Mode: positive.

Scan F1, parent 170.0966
m/z: 170.0965 Int.: 100 = precursor; m/z: 92.0500 Int.: 12 = C6H6N+; m/z: 93.0577 Int.: 11 = C6H7N+•; m/z: 114.1279 Int.: 4; m/z: 114.0556 Int.: 1; m/z: 117.0014 Int.: 1; m/z: 53.8981 Int.: 1; m/z: 97.9317 Int.: 1
Result: The ion is C12H12N+. Likely class: Benzene and substituted derivatives. Observed at 12.0 min.

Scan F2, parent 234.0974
m/z: 73.0291 Int.: 100 = C3H5O2+; m/z: 188.0919 Int.: 29 = C8H14NO4+; m/z: 234.0969 Int.: 10 = precursor; m/z: 116.0710 Int.: 4 = C5H10NO2+; m/z: 109.9361 Int.: 3
Result: The ion is C9H16NO6+. Likely class: Carboxylic acids and derivatives. Observed at 12.5 min.
Chance of each structure for C9H15NO6 [M+H]+: 42% 2-[bis(2-formyloxyethyl)amino]ethyl formate, O=COCCN(CCOC=O)CCOC=O; 5% 3-[bis(2-formyloxyethyl)amino]propanoic acid, O=COCCN(CCOC=O)CCC(=O)O; 4% 3-[bis(2-carboxyethyl)amino]propanoic acid, O=C(O)CCN(CCC(=O)O)CCC(=O)O; 49% none of these

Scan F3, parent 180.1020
m/z: 108.0811 Int.: 100 = C7H10N+; m/z: 73.0290 Int.: 100 = C3H5O2+; m/z: 180.1017 Int.: 61 = precursor; m/z: 134.0967 Int.: 9 = C9H12N+; m/z: 115.8533 Int.: 4
Result: The ion is C10H14NO2+. Observed at 12.0 min.

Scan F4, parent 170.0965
m/z: 170.0965 Int.: 100 = precursor; m/z: 92.0499 Int.: 14 = C6H6N+; m/z: 93.0578 Int.: 12 = C6H7N+•; m/z: 114.1281 Int.: 4; m/z: 131.8397 Int.: 1; m/z: 116.9912 Int.: 1
Result: The ion is C12H12N+. Likely class: Benzene and substituted derivatives. Observed at 12.5 min.

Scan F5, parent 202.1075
m/z: 73.0290 Int.: 100 = C3H5O2+; m/z: 130.0865 Int.: 50 = C6H12NO2+; m/z: 202.1075 Int.: 49 = precursor; m/z: 84.0815 Int.: 3
Result: The ion is C9H16NO4+. Likely class: Carboxylic acids and derivatives. Observed at 12.3 min.

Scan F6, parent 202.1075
m/z: 73.0290 Int.: 100 = C3H5O2+; m/z: 130.0864 Int.: 49 = C6H12NO2+; m/z: 202.1074 Int.: 47 = precursor; m/z: 84.0815 Int.: 3
Result: The ion is C9H16NO4+. Likely class: Carboxylic acids and derivatives. Observed at 12.0 min.

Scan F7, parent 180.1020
m/z: 73.0290 Int.: 100 = C3H5O2+; m/z: 108.0812 Int.: 82 = C7H10N+; m/z: 180.1018 Int.: 48 = precursor; m/z: 159.9862 Int.: 4; m/z: 121.9602 Int.: 4
Result: Likely formula C10H13NO2 ([M+H]+, ion C10H14NO2+). Observed at 12.1 min.

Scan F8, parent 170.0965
m/z: 170.0965 Int.: 100 = precursor; m/z: 92.0499 Int.: 13 = C6H6N+; m/z: 93.0579 Int.: 12 = C6H7N+•; m/z: 114.1280 Int.: 4; m/z: 153.0700 Int.: 1 = C12H9+; m/z: 113.1080 Int.: 1; m/z: 62.9896 Int.: 1
Result: The ion is C12H12N+. Likely class: Benzene and substituted derivatives. Observed at 12.1 min.

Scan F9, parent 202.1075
m/z: 73.0290 Int.: 100 = C3H5O2+; m/z: 130.0864 Int.: 50 = C6H12NO2+; m/z: 202.1074 Int.: 48 = precursor; m/z: 84.0812 Int.: 4
Result: The ion is C9H16NO4+. Likely class: Carboxylic acids and derivatives. Observed at 12.2 min.

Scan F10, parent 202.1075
m/z: 73.0290 Int.: 100 = C3H5O2+; m/z: 130.0864 Int.: 47 = C6H12NO2+; m/z: 202.1075 Int.: 46 = precursor; m/z: 84.0814 Int.: 3
Result: The ion is C9H16NO4+. Likely class: Carboxylic acids and derivatives. Observed at 11.7 min.

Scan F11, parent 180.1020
m/z: 108.0811 Int.: 100 = C7H10N+; m/z: 73.0291 Int.: 94 = C3H5O2+; m/z: 180.1020 Int.: 79 = precursor; m/z: 134.0967 Int.: 6 = C9H12N+
Result: The ion is C10H14NO2+. Observed at 11.8 min.

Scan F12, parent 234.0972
m/z: 73.0290 Int.: 100 = C3H5O2+; m/z: 188.0916 Int.: 28 = C8H14NO4+; m/z: 217.0076 Int.: 15; m/z: 216.9820 Int.: 6; m/z: 234.0978 Int.: 6 = precursor; m/z: 186.8454 Int.: 4
Result: The ion is C9H16NO6+. Observed at 12.4 min.

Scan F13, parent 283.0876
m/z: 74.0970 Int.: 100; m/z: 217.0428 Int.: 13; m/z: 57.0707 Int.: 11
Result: Unassigned. Observed at 11.6 min.

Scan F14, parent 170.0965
m/z: 170.0965 Int.: 100 = precursor; m/z: 92.0498 Int.: 13 = C6H6N+; m/z: 93.0578 Int.: 12 = C6H7N+•; m/z: 114.1280 Int.: 3; m/z: 57.0452 Int.: 1; m/z: 57.0704 Int.: 1; m/z: 62.9826 Int.: 1
Result: The ion is C12H12N+. Likely class: Benzene and substituted derivatives. Observed at 12.2 min.

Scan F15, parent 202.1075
m/z: 73.0290 Int.: 100 = C3H5O2+; m/z: 202.1074 Int.: 47 = precursor; m/z: 130.0864 Int.: 47 = C6H12NO2+; m/z: 84.0813 Int.: 3
Result: The ion is C9H16NO4+. Likely class: Carboxylic acids and derivatives. Observed at 11.9 min.

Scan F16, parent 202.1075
m/z: 73.0290 Int.: 100 = C3H5O2+; m/z: 130.0864 Int.: 46 = C6H12NO2+; m/z: 202.1075 Int.: 45 = precursor; m/z: 161.0824 Int.: 6
Result: The ion is C9H16NO4+. Likely class: Carboxylic acids and derivatives. Observed at 11.6 min.

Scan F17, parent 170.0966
m/z: 170.0966 Int.: 100 = precursor; m/z: 93.0579 Int.: 13 = C6H7N+•; m/z: 92.0500 Int.: 11 = C6H6N+; m/z: 114.1279 Int.: 5; m/z: 153.0706 Int.: 2 = C12H9+; m/z: 124.0874 Int.: 1; m/z: 112.1238 Int.: 1; m/z: 89.8735 Int.: 1
Result: The ion is C12H12N+. Likely class: Benzene and substituted derivatives. Observed at 11.8 min.

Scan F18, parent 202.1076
m/z: 73.0291 Int.: 100 = C3H5O2+; m/z: 202.1077 Int.: 47 = precursor; m/z: 130.0866 Int.: 46 = C6H12NO2+; m/z: 161.0826 Int.: 5
Result: The ion is C9H16NO4+. Likely class: Carboxylic acids and derivatives. Observed at 11.8 min.

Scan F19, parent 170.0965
m/z: 170.0965 Int.: 100 = precursor; m/z: 92.0500 Int.: 12 = C6H6N+; m/z: 93.0578 Int.: 11 = C6H7N+•; m/z: 114.1280 Int.: 3; m/z: 150.8513 Int.: 1; m/z: 62.0546 Int.: 1
Result: The ion is C12H12N+. Likely class: Benzene and substituted derivatives. Observed at 12.3 min.

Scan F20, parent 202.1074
m/z: 73.0290 Int.: 100 = C3H5O2+; m/z: 130.0864 Int.: 50 = C6H12NO2+; m/z: 202.1074 Int.: 46 = precursor; m/z: 84.0812 Int.: 4; m/z: 161.0824 Int.: 3
Result: The ion is C9H16NO4+. Likely class: Carboxylic acids and derivatives. Observed at 11.5 min.

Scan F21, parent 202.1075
m/z: 73.0290 Int.: 100 = C3H5O2+; m/z: 202.1075 Int.: 47 = precursor; m/z: 130.0864 Int.: 47 = C6H12NO2+; m/z: 84.0813 Int.: 3
Result: The ion is C9H16NO4+. Likely class: Carboxylic acids and derivatives. Observed at 12.1 min.

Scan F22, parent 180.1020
m/z: 73.0290 Int.: 100 = C3H5O2+; m/z: 108.0811 Int.: 98 = C7H10N+; m/z: 180.1018 Int.: 58 = precursor; m/z: 124.0866 Int.: 6; m/z: 177.8450 Int.: 5; m/z: 138.1024 Int.: 5; m/z: 64.9710 Int.: 4
Result: The ion is C10H14NO2+. Observed at 11.7 min.

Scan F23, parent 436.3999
m/z: 74.0970 Int.: 100 = C4H12N+; m/z: 217.8734 Int.: 29; m/z: 57.0707 Int.: 11 = C4H9+; m/z: 247.1535 Int.: 8; m/z: 83.0005 Int.: 7; m/z: 303.3398 Int.: 6; m/z: 348.3182 Int.: 6
Result: The ion is C24H54NO5+. Another ion of the same compound would help confirm this. Observed at 11.6 min.

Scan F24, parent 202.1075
m/z: 73.0290 Int.: 100 = C3H5O2+; m/z: 130.0864 Int.: 49 = C6H12NO2+; m/z: 202.1073 Int.: 48 = precursor; m/z: 84.0814 Int.: 4
Result: The ion is C9H16NO4+. Likely class: Carboxylic acids and derivatives. Observed at 12.1 min.

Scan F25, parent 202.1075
m/z: 73.0290 Int.: 100 = C3H5O2+; m/z: 202.1074 Int.: 47 = precursor; m/z: 130.0864 Int.: 47 = C6H12NO2+; m/z: 84.0811 Int.: 3; m/z: 161.0820 Int.: 3
Result: The ion is C9H16NO4+. Likely class: Carboxylic acids and derivatives. Observed at 12.4 min.

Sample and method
Source given for the study: environmental samples
Acquired on: Q Exactive HF
Preparation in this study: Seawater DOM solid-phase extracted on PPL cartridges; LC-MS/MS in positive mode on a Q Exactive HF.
Extract: PPL solid-phase extraction
Method: LC-MS/MS positive mode, Q Exactive HF
Material: seawater dissolved organic matter
Setting: incubation experiment E1
Dataset: LC-MS/MS based non-targeted metabolomics from PPL solid-phase-extracted DOM from EXPORTS
